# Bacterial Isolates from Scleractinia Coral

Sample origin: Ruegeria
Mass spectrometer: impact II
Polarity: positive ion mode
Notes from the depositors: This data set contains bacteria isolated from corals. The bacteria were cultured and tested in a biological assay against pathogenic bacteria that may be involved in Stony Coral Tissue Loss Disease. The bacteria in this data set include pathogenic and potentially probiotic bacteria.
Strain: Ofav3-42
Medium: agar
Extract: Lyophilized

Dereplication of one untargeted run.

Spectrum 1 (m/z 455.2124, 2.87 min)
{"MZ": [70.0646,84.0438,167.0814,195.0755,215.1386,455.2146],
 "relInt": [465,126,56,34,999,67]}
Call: Composition C20H31N4O8+; not identified further.
Peaks: 70.0646: C4H8N+ | 84.0438: C4H6NO+ | 167.0814: C8H11N2O2+ | 215.1386: C10H19N2O3+ | 455.2146: precursor

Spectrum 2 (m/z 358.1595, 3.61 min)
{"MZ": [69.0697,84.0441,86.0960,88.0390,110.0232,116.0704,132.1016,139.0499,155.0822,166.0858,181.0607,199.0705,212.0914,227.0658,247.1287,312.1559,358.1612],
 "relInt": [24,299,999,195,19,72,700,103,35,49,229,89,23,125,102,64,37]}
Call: C15H24N3O7+; most likely C15H23N3O7 as [M+H]+. No structure assigned.
Chance of each structure for C15H23N3O7 [M+H]+: CCC(C)C(NC(=O)C(CC(=O)O)NC(=O)C1CCC(=O)N1)C(=O)O (in silico) 0.14 | none of these 0.86
Peaks: 84.0441: C4H6NO+ | 86.0960: C5H12N+ | 88.0390: C3H6NO2+ | 116.0704: C5H10NO2+ | 132.1016: C6H14NO2+ | 139.0499: C6H7N2O2+ | 166.0858: C9H12NO2+ | 181.0607: C8H9N2O3+ | 199.0705: C8H11N2O4+ | 227.0658: C9H11N2O5+ | 247.1287: C10H19N2O5+ | 312.1559: C14H22N3O5+ (loss of CH2O2) | 358.1612: precursor

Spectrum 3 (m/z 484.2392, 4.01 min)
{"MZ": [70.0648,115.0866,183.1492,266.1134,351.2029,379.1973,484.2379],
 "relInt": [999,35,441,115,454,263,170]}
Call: Not annotated.

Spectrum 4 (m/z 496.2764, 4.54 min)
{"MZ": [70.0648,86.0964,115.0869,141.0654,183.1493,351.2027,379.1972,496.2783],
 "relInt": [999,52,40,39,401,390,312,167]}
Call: C23H38N5O7+; most likely C23H37N5O7 as [M+H]+. No structure assigned. Class: Polypeptides.
Chance of each structure for C23H37N5O7 [M+H]+: CCC(C)C(NC(=O)C1CCCN1C(=O)CNC(=O)C1CCC(=O)N1)C(=O)NC(C(=O)O)C(C)C (in silico) 0.08 | CC(C)CC(NC(=O)C1CCCN1C(=O)CNC(=O)C1CCC(=O)N1)C(=O)NC(C(=O)O)C(C)C (in silico) 0.06 | none of these 0.86
Peaks: 70.0648: C4H8N+ | 86.0964: C5H12N+ | 183.1493: C10H19N2O+ | 351.2027: C17H27N4O4+ | 379.1972: C18H27N4O5+ | 496.2783: precursor

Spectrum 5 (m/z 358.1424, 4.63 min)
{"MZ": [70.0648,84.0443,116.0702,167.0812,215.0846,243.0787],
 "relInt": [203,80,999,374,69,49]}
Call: C15H24N3O5S+; most likely C15H23N3O5S as [M+H]+. No structure assigned.
Chance of each structure: CSCCC(NC(=O)C1CCC(=O)N1)C(=O)N1CCCC1C(=O)O as [M+H]+ (in silico) 0.20 | Glu-Met-Pro, CSCCC(NC(=O)C(N)CCC(=O)O)C(=O)N1CCCC1C(=O)O as [M+H-H2O]+ 0.05 | none of these 0.75
Peaks: 70.0648: C4H8N+ | 84.0443: C4H6NO+ | 116.0702: C5H10NO2+ | 167.0812: C8H11N2O2+ | 215.0846: C9H15N2O2S+ | 243.0787: C10H15N2O3S+
